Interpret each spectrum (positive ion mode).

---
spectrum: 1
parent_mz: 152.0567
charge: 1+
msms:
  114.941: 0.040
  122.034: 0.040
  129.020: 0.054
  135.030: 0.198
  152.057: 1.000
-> Ion formula C5H6N5O+; adduct and structure open. Retention time: 251 s.
Peaks: 135.030 C5H3N4O+ loss of NH3; 152.057 precursor

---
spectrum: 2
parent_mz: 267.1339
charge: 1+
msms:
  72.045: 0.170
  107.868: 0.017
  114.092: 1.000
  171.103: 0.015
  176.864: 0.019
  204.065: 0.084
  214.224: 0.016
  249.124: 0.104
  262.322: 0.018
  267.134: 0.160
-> Ion C13H19N2O4+, likely [M+H]+ of C13H18N2O4; structure open. Retention time: 346 s.
Peaks: 72.045 C3H6NO+; 114.092 C6H12NO+; 204.065 C11H10NO3+ loss of C2H9NO; 249.124 C13H17N2O3+ loss of H2O; 267.134 precursor

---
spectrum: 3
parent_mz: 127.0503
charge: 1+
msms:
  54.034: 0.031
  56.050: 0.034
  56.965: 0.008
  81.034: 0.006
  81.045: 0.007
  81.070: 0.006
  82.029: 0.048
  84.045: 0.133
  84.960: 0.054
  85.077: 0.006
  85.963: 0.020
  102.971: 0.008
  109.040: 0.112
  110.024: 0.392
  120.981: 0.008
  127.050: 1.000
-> Thymine, C5H6N2O2, [M+H]+, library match (level 2). SMILES Cc1cnc(O)nc1O. Retention time: 292 s.
Peaks: 54.034 C3H4N+ loss of C2H3NO2; 56.050 C3H6N+ loss of C2HNO2; 81.045 C4H5N2+ loss of CH2O2; 82.029 C4H4NO+ loss of CH3NO; 84.045 C4H6NO+ loss of HNCO; 109.040 C5H5N2O+ loss of H2O; 110.024 C5H4NO2+ loss of NH3; 127.050 precursor

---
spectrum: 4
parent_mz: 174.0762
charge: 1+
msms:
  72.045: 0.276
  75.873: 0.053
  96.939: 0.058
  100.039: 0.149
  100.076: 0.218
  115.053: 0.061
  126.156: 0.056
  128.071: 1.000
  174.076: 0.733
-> Ion formula C7H12NO4+; adduct and structure open. Retention time: 164 s.
Peaks: 72.045 C3H6NO+; 100.039 C4H6NO2+ loss of C3H6O2; 100.076 C5H10NO+ loss of C2H2O3; 128.071 C6H10NO2+ loss of CH2O2; 174.076 precursor

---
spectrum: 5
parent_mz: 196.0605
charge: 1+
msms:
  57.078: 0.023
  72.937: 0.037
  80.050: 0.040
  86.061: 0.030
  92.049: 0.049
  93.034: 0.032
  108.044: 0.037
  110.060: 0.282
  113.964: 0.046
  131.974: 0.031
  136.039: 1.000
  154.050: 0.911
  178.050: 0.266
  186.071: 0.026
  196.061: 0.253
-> Ion C9H10NO4+, likely [M+H]+ of C9H9NO4; structure open. Class: Benzene and substituted derivatives. Retention time: 387 s.
Peaks: 80.050 C5H6N+; 92.049 C6H6N+; 110.060 C6H8NO+ loss of C3H2O3; 136.039 C7H6NO2+ loss of C2H4O2; 154.050 C7H8NO3+ loss of C2H2O; 178.050 C9H8NO3+ loss of H2O; 196.061 precursor
Chance of each structure for C9H9NO4 [M+H]+: 3-Acetamido-4-hydroxybenzoic acid, CC(=O)Nc1cc(C(=O)O)ccc1O 33%; 4-acetamido-3-hydroxybenzoic acid, CC(=O)Nc1ccc(C(=O)O)cc1O 4%; none of these 63%

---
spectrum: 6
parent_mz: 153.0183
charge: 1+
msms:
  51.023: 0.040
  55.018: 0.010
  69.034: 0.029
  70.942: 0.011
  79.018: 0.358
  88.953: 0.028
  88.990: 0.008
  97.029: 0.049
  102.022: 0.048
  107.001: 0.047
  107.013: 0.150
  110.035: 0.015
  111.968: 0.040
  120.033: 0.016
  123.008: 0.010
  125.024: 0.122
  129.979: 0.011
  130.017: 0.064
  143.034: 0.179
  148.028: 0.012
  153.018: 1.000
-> [M+H-H2O]+ of C7H6O5: Gallic acid, O=C(O)c1cc(O)c(O)c(O)c1. Retention time: 259 s.
Peaks: 51.023 C4H3+; 69.034 C4H5O+ loss of C3O3; 79.018 C5H3O+ loss of C2H2O3; 97.029 C5H5O2+ loss of C2O2; 125.024 C6H5O3+ loss of CO; 153.018 precursor
Chance of each structure for C7H6O5 [M+H-H2O]+: Gallic acid, O=C(O)c1cc(O)c(O)c(O)c1 96%; none of these 4%

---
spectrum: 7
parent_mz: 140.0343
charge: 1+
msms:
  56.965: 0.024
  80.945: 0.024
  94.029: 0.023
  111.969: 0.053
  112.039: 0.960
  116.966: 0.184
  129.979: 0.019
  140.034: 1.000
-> Ion C6H6NO3+, likely [M+H]+ of C6H5NO3; structure open. Retention time: 155 s.
Peaks: 112.039 C5H6NO2+ loss of CO; 140.034 precursor
Chance of each structure for C6H5NO3 [M+H]+: 6-oxo-1H-pyridine-2-carboxylic acid, O=C(O)c1cccc(=O)[nH]1 6%; 5-Hydroxypicolinic acid, O=C(O)c1ccc(O)cn1 4%; none of these 90%

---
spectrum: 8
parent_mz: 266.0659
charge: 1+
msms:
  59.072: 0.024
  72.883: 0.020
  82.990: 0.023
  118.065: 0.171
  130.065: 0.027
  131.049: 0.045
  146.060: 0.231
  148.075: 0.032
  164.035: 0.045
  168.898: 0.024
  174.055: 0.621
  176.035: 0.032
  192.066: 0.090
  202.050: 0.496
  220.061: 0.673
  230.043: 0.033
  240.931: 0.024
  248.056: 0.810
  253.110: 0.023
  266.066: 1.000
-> Ion C12H12NO6+, likely [M+H]+ of C12H11NO6; structure open. Retention time: 309 s.
Peaks: 118.065 C8H8N+; 131.049 C9H7O+; 146.060 C9H8NO+; 164.035 C8H6NO3+; 174.055 C10H8NO2+ loss of C2H4O4; 192.066 C10H10NO3+ loss of C2H2O3; 202.050 C11H8NO3+ loss of CH2O2 + H2O; 220.061 C11H10NO4+ loss of CH2O2; 248.056 C12H10NO5+ loss of H2O; 266.066 precursor

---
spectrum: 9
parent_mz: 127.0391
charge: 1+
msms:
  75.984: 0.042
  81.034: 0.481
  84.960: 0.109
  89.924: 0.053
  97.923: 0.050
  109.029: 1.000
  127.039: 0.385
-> Ion formula C6H7O3+; adduct and structure open. Possibly formed in the source. Retention time: 262 s.
Peaks: 81.034 C5H5O+ loss of CH2O2; 109.029 C6H5O2+ loss of H2O; 127.039 precursor

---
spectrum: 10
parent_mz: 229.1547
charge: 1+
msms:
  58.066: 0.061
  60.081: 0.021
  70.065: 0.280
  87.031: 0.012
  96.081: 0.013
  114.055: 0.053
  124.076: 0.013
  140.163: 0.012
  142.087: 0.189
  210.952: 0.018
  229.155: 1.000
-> Ion formula C11H21N2O3+; adduct and structure open. Retention time: 144 s.
Peaks: 58.066 C3H8N+; 60.081 C3H10N+; 70.065 C4H8N+; 96.081 C6H10N+; 114.055 C5H8NO2+; 124.076 C7H10NO+; 142.087 C7H12NO2+ loss of C4H9NO; 229.155 precursor

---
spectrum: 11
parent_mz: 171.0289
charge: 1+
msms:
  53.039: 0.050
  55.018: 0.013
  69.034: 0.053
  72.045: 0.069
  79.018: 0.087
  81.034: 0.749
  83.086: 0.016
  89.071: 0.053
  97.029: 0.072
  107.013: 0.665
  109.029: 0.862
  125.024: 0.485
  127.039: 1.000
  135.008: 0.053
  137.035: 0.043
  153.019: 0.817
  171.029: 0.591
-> Putatively Gallic acid (C7H6O5, [M+H]+): O=C(O)c1cc(O)c(O)c(O)c1 No standard was run, so an isomer is possible. Retention time: 260 s.
Peaks: 53.039 C4H5+; 55.018 C3H3O+; 69.034 C4H5O+; 81.034 C5H5O+ loss of C2H2O4; 97.029 C5H5O2+ loss of C2H2O3; 109.029 C6H5O2+ loss of CH2O3; 125.024 C6H5O3+ loss of CH2O2; 127.039 C6H7O3+ loss of CO2; 153.019 C7H5O4+ loss of H2O; 171.029 precursor

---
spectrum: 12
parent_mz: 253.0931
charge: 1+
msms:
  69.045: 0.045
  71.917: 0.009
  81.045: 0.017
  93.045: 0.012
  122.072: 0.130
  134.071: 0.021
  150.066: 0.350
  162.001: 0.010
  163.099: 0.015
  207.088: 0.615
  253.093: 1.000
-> Ion C10H13N4O4+, likely [M+H]+ of C10H12N4O4; structure open. Retention time: 397 s.
Peaks: 69.045 C3H5N2+; 122.072 C6H8N3+; 150.066 C7H8N3O+; 207.088 C9H11N4O2+ loss of CH2O2; 253.093 precursor
Chance of each structure for C10H12N4O4 [M+H]+: 2-(1,3,7-trimethyl-2,6-dioxopurin-8-yl)acetic acid, Cn1c(=O)c2c(nc(CC(=O)O)n2C)n(C)c1=O 19%; CC(C(=O)O)c1nc2c([nH]1)c(=O)n(C)c(=O)n2C (in silico) 10%; 2-(1,3,9-trimethyl-2,6-dioxopurin-8-yl)acetic acid, Cn1c(=O)c2nc(CC(=O)O)n(C)c2n(C)c1=O 4%; none of these 67%

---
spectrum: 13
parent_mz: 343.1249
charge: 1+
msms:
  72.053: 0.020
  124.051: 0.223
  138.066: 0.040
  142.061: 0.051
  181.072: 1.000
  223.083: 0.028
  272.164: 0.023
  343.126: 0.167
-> Ion C13H19N4O7+, likely [M+H]+ of C13H18N4O7; structure open. Retention time: 307 s.
Peaks: 124.051 C5H6N3O+; 142.061 C5H8N3O2+; 181.072 C7H9N4O2+; 343.126 precursor
Chance of each structure for C13H18N4O7 [M+H]+: Cn1c(=O)c2c(ncn2C2OC(CO)C(O)C(O)C2O)n(C)c1=O 9%; Cn1c(=O)c2ncn(C3OC(C(O)CO)C(O)C3O)c2n(C)c1=O 5%; Cn1cnc2c1c(=O)n(C1OC(CO)C(O)C(O)C1O)c(=O)n2C (in silico) 4%; none of these 82%

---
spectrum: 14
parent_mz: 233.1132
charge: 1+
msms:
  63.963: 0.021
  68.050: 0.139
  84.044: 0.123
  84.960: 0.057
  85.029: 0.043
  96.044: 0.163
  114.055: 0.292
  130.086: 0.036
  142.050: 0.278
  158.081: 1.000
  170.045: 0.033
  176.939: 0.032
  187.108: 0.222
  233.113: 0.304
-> Ion C9H17N2O5+, likely [M+H]+ of C9H16N2O5; structure open. Class: Carboxylic acids and derivatives. Retention time: 143 s.
Peaks: 68.050 C4H6N+; 84.044 C4H6NO+; 85.029 C4H5O2+; 96.044 C5H6NO+; 114.055 C5H8NO2+; 142.050 C6H8NO3+ loss of C3H9NO2; 158.081 C7H12NO3+ loss of C2H5NO2; 187.108 C8H15N2O3+ loss of CH2O2; 233.113 precursor

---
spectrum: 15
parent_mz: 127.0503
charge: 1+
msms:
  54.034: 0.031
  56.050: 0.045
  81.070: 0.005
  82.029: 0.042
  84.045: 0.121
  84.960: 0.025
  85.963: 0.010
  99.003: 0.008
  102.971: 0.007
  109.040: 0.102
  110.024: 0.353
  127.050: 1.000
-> C5H6N2O2, seen as [M+H]+. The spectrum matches Thymine, Oc1ncc(C)c(O)n1 (MSI level 2). Retention time: 240 s.
Peaks: 54.034 C3H4N+ loss of C2H3NO2; 56.050 C3H6N+ loss of C2HNO2; 82.029 C4H4NO+ loss of CH3NO; 84.045 C4H6NO+ loss of HNCO; 109.040 C5H5N2O+ loss of H2O; 110.024 C5H4NO2+ loss of NH3; 127.050 precursor

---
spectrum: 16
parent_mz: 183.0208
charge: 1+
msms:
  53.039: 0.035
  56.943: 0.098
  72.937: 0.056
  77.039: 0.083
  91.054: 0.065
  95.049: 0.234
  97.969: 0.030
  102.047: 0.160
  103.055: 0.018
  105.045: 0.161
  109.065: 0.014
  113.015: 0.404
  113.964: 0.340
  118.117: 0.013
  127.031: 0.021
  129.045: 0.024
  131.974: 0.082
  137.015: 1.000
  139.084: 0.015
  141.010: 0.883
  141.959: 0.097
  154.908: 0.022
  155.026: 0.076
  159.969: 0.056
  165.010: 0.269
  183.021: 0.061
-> Ion formula C9H8ClO2+; adduct and structure open. Retention time: 402 s.
Peaks: 77.039 C6H5+; 91.054 C7H7+ loss of C2HClO2; 95.049 C6H7O+ loss of C3HClO; 102.047 C8H6+•; 113.015 C6H6Cl+ loss of C3H2O2; 137.015 C8H6Cl+ loss of CH2O2; 141.010 C7H6ClO+ loss of C2H2O; 155.026 C8H8ClO+ loss of CO; 165.010 C9H6ClO+ loss of H2O; 183.021 precursor

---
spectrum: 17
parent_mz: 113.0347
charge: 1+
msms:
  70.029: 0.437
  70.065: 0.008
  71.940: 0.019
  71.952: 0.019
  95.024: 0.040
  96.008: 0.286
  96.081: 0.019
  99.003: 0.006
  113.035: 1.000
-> Ion C4H5N2O2+, likely [M+H]+ of C4H4N2O2; structure open. Class: Diazines. Retention time: 189 s.
Peaks: 70.029 C3H4NO+ loss of HNCO; 95.024 C4H3N2O+ loss of H2O; 96.008 C4H2NO2+ loss of NH3; 113.035 precursor
Chance of each structure for C4H4N2O2 [M+H]+: Uracil, O=c1cc[nH]c(=O)[nH]1 39%; none of these 61%

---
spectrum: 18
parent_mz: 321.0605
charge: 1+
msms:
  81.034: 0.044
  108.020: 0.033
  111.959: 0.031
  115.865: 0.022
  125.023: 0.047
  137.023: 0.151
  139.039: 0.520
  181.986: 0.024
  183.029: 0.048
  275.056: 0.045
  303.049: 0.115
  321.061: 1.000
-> Ion formula C15H13O8+; adduct and structure open. Class: Benzopyrans. Retention time: 360 s.
Peaks: 81.034 C5H5O+; 125.023 C6H5O3+; 137.023 C7H5O3+; 139.039 C7H7O3+; 183.029 C8H7O5+; 275.056 C14H11O6+ loss of CH2O2; 303.049 C15H11O7+ loss of H2O; 321.061 precursor

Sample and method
Source: Camellia sinensis
Instrument: Thermo Q-Exactive Focus
Treatment: Pu-erh tea
Time: 2 years storage
Material: dark tea leaves
Factory: Yunnan Menghai Tea Factory
Study: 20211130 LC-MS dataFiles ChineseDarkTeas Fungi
Tags: Chinese dark teas, fungi
